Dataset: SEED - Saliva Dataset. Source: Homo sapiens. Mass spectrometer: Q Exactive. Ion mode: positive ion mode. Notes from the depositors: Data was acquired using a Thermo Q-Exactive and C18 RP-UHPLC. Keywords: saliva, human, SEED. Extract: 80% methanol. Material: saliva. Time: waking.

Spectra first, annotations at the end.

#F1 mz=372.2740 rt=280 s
67.0546:268[C5H7+] 69.0702:225[C5H9+] 71.0858:290[C5H11+] 79.0543:189[C6H7+] 81.0700:360[C6H9+] 91.0540:684[C7H7+] 93.0698:341[C7H9+] 99.0803:301[C6H11O+] 105.0695:356[C8H9+] 107.0854:192[C8H11+] 117.0698:999[C9H9+] 119.0856:422[C9H11+] 121.1014:238[C9H13+] 129.0696:97[C10H9+] 131.0854:481[C10H11+] 133.1012:834[C10H13+] 135.0804:272[C9H11O+] 141.1274:193[C9H17O+] 143.0856:260[C11H11+] 145.1013:226[C11H13+] 149.0960:213[C10H13O+] 157.1012:335[C12H13+] 159.1169:211[C12H15+] 161.0961:953[C11H13O+] 169.1006:322[C13H13+] 171.1156:162 173.1325:211[C13H17+] 179.1069:266[C11H15O2+] 183.1166:211[C14H15+] 201.1271:221[C14H17O+] 205.1218:98 217.1584:216 219.1380:95 283.2043:100[C20H27O+] 301.2147:433[C20H29O2+] 319.2255:109[C20H31O3+]
#F2 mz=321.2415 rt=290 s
55.0547:129[C4H7+] 67.0545:216[C5H7+] 69.0702:300[C5H9+] 79.0544:167[C6H7+] 81.0700:379[C6H9+] 83.0858:204[C6H11+] 91.0543:179[C7H7+] 93.0699:331[C7H9+] 95.0491:108[C6H7O+] 95.0856:308[C7H11+] 97.1010:98[C7H13+] 105.0698:245[C8H9+] 107.0855:207[C8H11+] 109.1010:185[C8H13+] 111.0804:102[C7H11O+] 119.0853:177[C9H11+] 121.1011:197[C9H13+] 131.0856:170[C10H11+] 133.1007:214[C10H13+] 135.1166:127[C10H15+] 139.1115:102[C9H15O+] 145.1008:120[C11H13+] 147.1162:118[C11H15+] 149.0962:94[C10H13O+] 149.1326:210[C11H17+] 159.1168:96[C12H15+] 161.1324:100[C12H17+] 173.1322:108[C13H17+] 187.1484:97[C14H19+] 191.1431:158[C13H19O+] 207.1375:101[C13H19O2+] 267.2113:99[C20H27+] 285.2204:235[C20H29O+] 303.2310:999[C20H31O2+] 304.2348:103 321.2418:391[C20H33O3+ (precursor)]
#F3 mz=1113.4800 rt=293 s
70.0653:23 75.0442:49[C3H7O2+] 81.0336:82[C5H5O+] 84.0809:22 85.0284:85[C4H5O2+] 86.0964:43 87.0441:21 95.0491:101[C6H7O+] 97.0283:23 99.0440:190[C5H7O2+] 109.0284:108[C6H5O2+] 111.0440:67[C6H7O2+] 113.0594:44[C6H9O2+] 125.0595:82[C7H9O2+] 127.0390:67[C6H7O3+] 127.0753:54[C7H11O2+] 141.0544:198[C7H9O3+] 155.0701:999[C8H11O3+] 156.0735:49 159.0648:96[C7H11O4+] 173.0804:88[C8H13O4+] 191.0915:52[C8H15O5+] 447.3471:20
#F4 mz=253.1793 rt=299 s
55.0547:69[C4H7+] 67.0546:88[C5H7+] 69.0702:191[C5H9+] 71.0493:67[C4H7O+] 81.0700:599[C6H9+] 83.0856:76[C6H11+] 85.0649:462[C5H9O+] 93.0697:207[C7H9+] 95.0856:282[C7H11+] 97.1008:85[C7H13+] 99.0440:204[C5H7O2+] 101.0596:82[C5H9O2+] 105.0697:101[C8H9+] 107.0855:279[C8H11+] 109.0648:231[C7H9O+] 109.1013:526[C8H13+] 119.0855:496[C9H11+] 121.1011:999[C9H13+] 123.0798:58[C8H11O+] 127.0753:638[C7H11O2+] 127.1121:69[C8H15O+] 133.1013:120[C10H13+] 135.1160:78[C10H15+] 139.1119:94[C9H15O+] 157.1015:119[C12H13+] 159.1169:356[C12H15+] 161.0968:65 173.1335:67 175.1115:128[C12H15O+] 175.1482:345[C13H19+] 177.1269:84[C12H17O+] 189.1639:83[C14H21+] 199.1484:335[C15H19+] 217.1587:325[C15H21O+] 235.1693:410[C15H23O2+] 253.1802:59[C15H25O3+ (precursor)]
#F5 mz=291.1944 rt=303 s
55.0184:56[C3H3O+] 55.0547:50[C4H7+] 56.0500:41 57.0340:175[C3H5O+] 67.0546:200[C5H7+] 69.0700:50[C5H9+] 79.0543:164[C6H7+] 81.0700:172[C6H9+] 85.0647:54[C5H9O+] 91.0542:64[C7H7+] 93.0699:229[C7H9+] 95.0491:383[C6H7O+] 95.0855:130[C7H11+] 105.0698:150[C8H9+] 107.0854:202[C8H11+] 109.0648:705[C7H9O+] 109.1015:45[C8H13+] 117.0698:140[C9H9+] 119.0857:134[C9H11+] 121.1008:60[C9H13+] 123.0805:44[C8H11O+] 129.0699:45[C10H9+] 131.0855:220[C10H11+] 135.0804:999[C9H11O+] 135.1168:41[C10H15+] 145.1009:140[C11H13+] 149.0963:126[C10H13O+] 161.0963:114[C11H13O+] 171.1173:57 175.1114:57[C12H15O+] 199.1480:54 217.1587:172 242.2477:237 243.2516:54 273.1839:272[C18H25O2+] 291.1947:433[C18H27O3+ (precursor)]
#F6 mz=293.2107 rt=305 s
55.0547:64[C4H7+] 59.0497:61[C3H7O+] 67.0543:96[C5H7+] 69.0702:462[C5H9+] 79.0545:148[C6H7+] 81.0337:312[C5H5O+] 81.0699:393[C6H9+] 85.0647:48[C5H9O+] 91.0543:169[C7H7+] 93.0699:137[C7H9+] 95.0124:50[C5H3O2+] 95.0491:59[C6H7O+] 95.0855:273[C7H11+] 97.0646:71[C6H9O+] 105.0698:332[C8H9+] 107.0490:144[C7H7O+] 107.0855:143[C8H11+] 109.1012:83[C8H13+] 117.0695:69[C9H9+] 119.0853:80[C9H11+] 121.0651:65[C8H9O+] 123.0801:64[C8H11O+] 131.0849:56[C10H11+] 133.1010:322[C10H13+] 135.1171:142[C10H15+] 137.0954:59[C9H13O+] 145.1007:145[C11H13+] 147.1167:176[C11H15+] 149.0954:72[C10H13O+] 151.1114:66[C10H15O+] 159.1167:71[C12H15+] 161.1325:85[C12H17+] 163.1121:57[C11H15O+] 179.1438:275[C12H19O+] 275.2003:517[C18H27O2+] 293.2106:999[C18H29O3+ (precursor)]
#F7 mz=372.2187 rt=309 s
55.0547:55[C4H7+] 67.0546:58[C5H7+] 67.9968:32 69.0700:38 71.0858:160[C5H11+] 76.9003:35 79.0542:58[C6H7+] 81.0700:149[C6H9+] 93.0698:84[C7H9+] 95.0854:168[C7H11+] 99.0803:80[C6H11O+] 105.0697:53[C8H9+] 107.0857:63[C8H11+] 109.1010:80[C8H13+] 119.0857:47[C9H11+] 121.1010:61[C9H13+] 125.0966:34 133.1012:40 135.1169:36 138.1284:50[C9H16N+] 139.1113:59[C9H15O+] 147.1172:52[C11H15+] 161.1330:33 168.1463:35 247.8595:31 274.2161:169[C18H28NO+] 276.2316:417[C18H30NO+] 292.2257:210[C18H30NO2+] 294.2416:999[C18H32NO2+] 295.2455:76 336.1992:199[C19H30NO2S+] 354.2107:64[C19H32NO3S+]
#F8 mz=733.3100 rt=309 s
59.0493:20 75.0441:36 81.0337:107[C5H5O+] 85.0286:117[C4H5O2+] 87.0438:22 95.0492:144[C6H7O+] 97.0285:24 99.0440:242[C5H7O2+] 109.0281:141[C6H5O2+] 111.0440:117[C6H7O2+] 113.0595:27 125.0594:75[C7H9O2+] 127.0386:81[C6H7O3+] 127.0752:38 141.0546:274[C7H9O3+] 155.0702:999[C8H11O3+] 159.0650:124[C7H11O4+] 162.8218:22 173.0809:91[C8H13O4+] 191.0912:35 521.8984:23 709.0441:24
#F9 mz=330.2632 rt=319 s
55.0547:132[C4H7+] 67.0546:117[C5H7+] 69.0337:78[C4H5O+] 69.0702:92[C5H9+] 71.0495:77[C4H7O+] 71.0859:96[C5H11+] 79.0545:75[C6H7+] 81.0337:265[C5H5O+] 81.0702:131[C6H9+] 83.0856:244[C6H11+] 85.0283:41[C4H5O2+] 93.0699:77[C7H9+] 95.0491:180[C6H7O+] 97.0649:40[C6H9O+] 97.1012:529[C7H13+] 99.0440:160[C5H7O2+] 99.0805:126[C6H11O+] 107.0856:139[C8H11+] 109.0284:253[C6H5O2+] 109.1010:74[C8H13+] 111.0439:109[C6H7O2+] 113.0595:260[C6H9O2+] 125.0596:103[C7H9O2+] 125.0960:788[C8H13O+] 127.0755:82[C7H11O2+] 141.0544:305[C7H9O3+] 143.1069:77[C8H15O2+] 151.1118:74[C10H15O+] 153.0916:86[C9H13O2+] 155.0703:223[C8H11O3+] 161.1325:73[C12H17+] 171.1019:174[C9H15O3+] 189.1121:999[C9H17O4+] 259.2051:67[C18H27O+] 277.2159:499[C18H29O2+] 295.2253:102[C18H31O3+]
#F10 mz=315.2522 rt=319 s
55.0547:36 67.0546:227[C5H7+] 69.0701:154[C5H9+] 79.0544:66[C6H7+] 81.0701:435[C6H9+] 83.0855:63[C6H11+] 85.0648:32 93.0700:137[C7H9+] 95.0856:370[C7H11+] 97.1012:102[C7H13+] 105.0697:33 107.0855:104[C8H11+] 109.1013:342[C8H13+] 111.1166:34 119.0855:42[C9H11+] 121.1012:230[C9H13+] 123.1168:151[C9H15+] 131.0855:31 133.1013:85[C10H13+] 135.1170:171[C10H15+] 137.1327:86[C10H17+] 139.1111:27 145.1015:28 147.1169:111[C11H15+] 149.0600:165 149.1326:89[C11H17+] 161.1321:73[C12H17+] 163.1474:24 173.1324:30 179.1436:27 243.2108:105[C18H27+] 261.2212:313[C18H29O+] 262.2252:33 279.2317:999[C18H31O2+] 280.2362:89 297.2419:99[C18H33O3+]
#F11 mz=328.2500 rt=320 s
55.0546:145[C4H7+] 67.0546:509[C5H7+] 69.0703:678[C5H9+] 79.0544:315[C6H7+] 81.0699:999[C6H9+] 83.0856:248[C6H11+] 91.0541:153[C7H7+] 93.0699:466[C7H9+] 95.0491:256[C6H7O+] 95.0855:628[C7H11+] 97.0652:142[C6H9O+] 98.9842:118 105.0699:271[C8H9+] 107.0855:370[C8H11+] 109.1015:148[C8H13+] 119.0856:391[C9H11+] 121.1012:370[C9H13+] 123.0807:131[C8H11O+] 123.1166:142[C9H15+] 131.0858:285[C10H11+] 133.1008:477[C10H13+] 135.1165:522[C10H15+] 145.1010:310[C11H13+] 147.1171:331[C11H15+] 149.1328:123[C11H17+] 159.0807:102[C11H11O+] 159.1172:228[C12H15+] 181.1225:360[C11H17O2+] 195.1382:261[C12H19O2+] 199.1472:90[C15H19+] 226.8943:97 254.8885:93 264.8729:402 265.2156:106[C17H29O2+] 275.1998:537[C18H27O2+] 282.8831:236
#F12 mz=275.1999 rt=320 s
57.0704:131[C4H9+] 59.0496:119[C3H7O+] 67.0545:159[C5H7+] 69.0700:115[C5H9+] 81.0703:219[C6H9+] 84.9598:121 85.0287:167[C4H5O2+] 88.0755:168 91.0541:235[C7H7+] 105.0703:123[C8H9+] 111.0435:115[C6H7O2+] 119.0856:462[C9H11+] 123.0441:158[C7H7O2+] 127.0756:182[C7H11O2+] 133.1013:606[C10H13+] 135.1169:136[C10H15+] 138.1677:108 139.8582:123 157.1013:123[C12H13+] 210.9503:182 238.7693:135 249.2076:124 256.2622:137 275.2000:999[C18H27O2+ (precursor)]
#F13 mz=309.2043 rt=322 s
57.0339:132[C3H5O+] 59.0497:23 67.0546:80[C5H7+] 79.0544:34 81.0699:63[C6H9+] 85.0648:174[C5H9O+] 91.0545:22 93.0700:60[C7H9+] 95.0491:189[C6H7O+] 95.0854:23 103.0753:21 109.0648:321[C7H9O+] 113.0597:999[C6H9O2+] 114.0630:23 117.0700:23 119.0859:26 131.0856:28 135.0804:355[C9H11O+] 145.1011:20 147.1170:23 149.0964:22 157.1007:23 161.0966:32 217.1594:103[C15H21O+] 245.1901:25 273.1854:150[C18H25O2+] 291.1949:480[C18H27O3+] 292.1980:66 309.2034:60[C18H29O4+ (precursor)]
#F14 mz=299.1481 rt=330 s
55.0184:29 55.0547:35 57.0340:27 61.0288:102[C2H5O2+] 67.0547:32 69.0339:842[C4H5O+] 70.0377:24 71.0495:134[C4H7O+] 71.0860:25 81.0337:287[C5H5O+] 81.0698:24 83.0493:264[C5H7O+] 85.0285:286[C4H5O2+] 87.0441:98[C4H7O2+] 91.0541:25 95.0494:48[C6H7O+] 95.0853:35 97.0285:23 99.0442:103[C5H7O2+] 103.0390:38 105.0703:37 107.0855:525[C8H11+] 108.0897:23 109.0284:244[C6H5O2+] 109.1015:25 111.0441:398[C6H7O2+] 113.0597:48[C6H9O2+] 119.0857:32 127.0762:27 129.0548:474[C6H9O3+] 135.0805:999[C9H11O+] 136.0838:43 141.0542:42[C7H9O3+] 145.1006:26 147.0652:167[C6H11O4+] 165.0757:97[C6H13O5+]
#F15 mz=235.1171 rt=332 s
51.0050:51 57.0704:59[C4H9+] 59.0496:999[C3H7O+] 69.0338:62[C4H5O+] 71.0494:96[C4H7O+] 81.0336:140[C5H5O+] 85.0284:303[C4H5O2+] 87.0441:507[C4H7O2+] 97.0285:364[C5H5O2+] 99.0439:532[C5H7O2+] 109.0283:129[C6H5O2+] 113.0599:80[C6H9O2+] 117.9828:60 119.0705:124[C5H11O3+] 127.0392:287[C6H7O3+] 129.0551:60[C6H9O3+] 135.0801:69[C9H11O+] 141.0549:84[C7H9O3+] 143.0703:94[C7H11O3+] 155.0700:518[C8H11O3+] 211.9405:79
#F16 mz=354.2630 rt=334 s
59.0496:101[C3H7O+] 81.0701:20 87.0442:63[C4H7O2+] 100.1121:999[C6H14N+] 101.0962:21 103.0753:544[C5H11O2+] 142.1226:291[C8H16NO+] 154.1229:20 155.0699:22 277.2172:68[C18H29O2+] 294.2416:85[C18H32NO2+] 308.8997:65 336.2544:88[C20H34NO3+] 354.2654:21[C20H36NO4+ (precursor)]
#F17 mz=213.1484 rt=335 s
55.0547:89[C4H7+] 57.0340:114[C3H5O+] 67.0546:831[C5H7+] 69.0701:331[C5H9+] 71.0494:83[C4H7O+] 73.0650:517[C4H9O+] 79.0544:309[C6H7+] 81.0337:81[C5H5O+] 81.0700:999[C6H9+] 83.0495:107[C5H7O+] 83.0856:293[C6H11+] 88.0758:195 91.0542:171[C7H7+] 93.0699:818[C7H9+] 95.0490:109[C6H7O+] 95.0856:360[C7H11+] 97.0649:258[C6H9O+] 107.0855:457[C8H11+] 109.0284:131[C6H5O2+] 111.0804:158[C7H11O+] 117.0699:172[C9H9+] 121.0647:43 121.1014:320[C9H13+] 123.1168:52[C9H15+] 124.0521:92 131.0858:160[C10H11+] 131.9301:50 133.1011:189[C10H13+] 135.1166:307[C10H15+] 139.0393:283 141.0547:598[C7H9O3+] 149.1326:912[C11H17+] 149.9406:233 159.1171:350[C12H15+] 177.1273:134[C12H17O+] 195.1379:206[C12H19O2+]
#F18 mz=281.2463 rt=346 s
55.0547:381[C4H7+] 57.0704:371[C4H9+] 67.0545:311[C5H7+] 69.0701:961[C5H9+] 71.0857:370[C5H11+] 81.0700:563[C6H9+] 83.0855:984[C6H11+] 85.1013:183[C6H13+] 91.0540:167[C7H7+] 93.0700:214[C7H9+] 95.0854:820[C7H11+] 97.0645:89[C6H9O+] 97.1011:999[C7H13+] 105.0700:101[C8H9+] 107.0854:277[C8H11+] 109.1013:381[C8H13+] 111.0803:87[C7H11O+] 111.1167:268[C8H15+] 119.0854:262[C9H11+] 121.1010:217[C9H13+] 123.1166:242[C9H15+] 133.0648:320 133.1008:324[C10H13+] 135.1165:246[C10H15+] 137.0959:84[C9H13O+] 137.1329:100[C10H17+] 139.0391:183 147.1165:291[C11H15+] 149.1322:83[C11H17+] 151.1116:81[C10H15O+] 161.1322:323 165.1276:83[C11H17O+] 175.1482:192 189.1629:73 245.2257:283[C18H29+] 263.2370:150[C18H31O+]

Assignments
F1 (372.2740): C20H38NO5+; most likely C20H34O5 as [M+NH4]+. No structure assigned. Estimated probability 0.91.
F2 (321.2415): Ion formula C20H33O3+; adduct and structure open. Estimated probability 1.00.
F3 (1113.4800): Ion formula C46H81O30+; adduct and structure open. This ion alone may not settle the call.
F4 (253.1793): C15H25O3+; most likely C15H24O3 as [M+H]+. No structure assigned.
Possible structures for C15H24O3 [M+H]+ (probability): 0.15 tricinonoic acid, C=C(C=CC(CCC(C)=O)C(C)C)CCC(=O)O | 0.08 7-methylidene-10-oxo-4-propan-2-ylundec-5-enoic acid, C=C(C=CC(CCC(=O)O)C(C)C)CCC(C)=O | 0.77 other
F5 (291.1944): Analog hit: FA 18:3;O2 | [M+H-H2O]+ | delta -2.0157 | -H2. Ion formula C18H27O3+. The scaffold is a hypothesis.
F6 (293.2107): Ion formula C18H29O3+; adduct and structure open.
F7 (372.2187): Ion formula C19H34NO4S+; adduct and structure open.
F8 (733.3100): C30H53O20+ fits the precursor and fragments; [M+H]+ of C30H52O20. Structure not assigned.
F9 (330.2632): C18H36NO4+; most likely C18H32O4 as [M+NH4]+. No structure assigned. Estimated probability 0.94.
F10 (315.2522): C18H35O4+; most likely C18H34O4 as [M+H]+. No structure assigned. Estimated probability 0.80.
Possible structures for C18H34O4 [M+H]+ (probability): 0.10 18-hydroxy-(9,10)-epoxy-octadecanoate, O=C(O)CCCCCCCC1OC1CCCCCCCCO | 0.90 other
F11 (328.2500): C18H34NO4+; most likely C18H30O4 as [M+NH4]+. No structure assigned.
F12 (275.1999): Ion formula C18H27O2+; adduct and structure open. Estimated probability 0.97.
F13 (309.2043): Ion formula C18H29O4+; adduct and structure open.
F14 (299.1481): C15H23O6+; most likely C15H22O6 as [M+H]+. No structure assigned.
Possible structures for C15H22O6 [M+H]+ (probability): 0.14 Cc1ccc(C2OCC(O)C(C(O)C(O)CO)O2)cc1C | 0.11 Cc1ccc(C2OC(CO)C(O)C(C(O)CO)O2)cc1C | 0.05 Cc1ccc(C2OCC(O)C(C(O)C(O)CO)O2)c(C)c1 | 0.70 other
F15 (235.1171): Ion formula C10H19O6+; adduct and structure open.
F16 (354.2630): Ion formula C20H36NO4+; adduct and structure open.
F17 (213.1484): Ion formula C12H21O3+; adduct and structure open.
F18 (281.2463): Ion formula C18H33O2+; adduct and structure open.
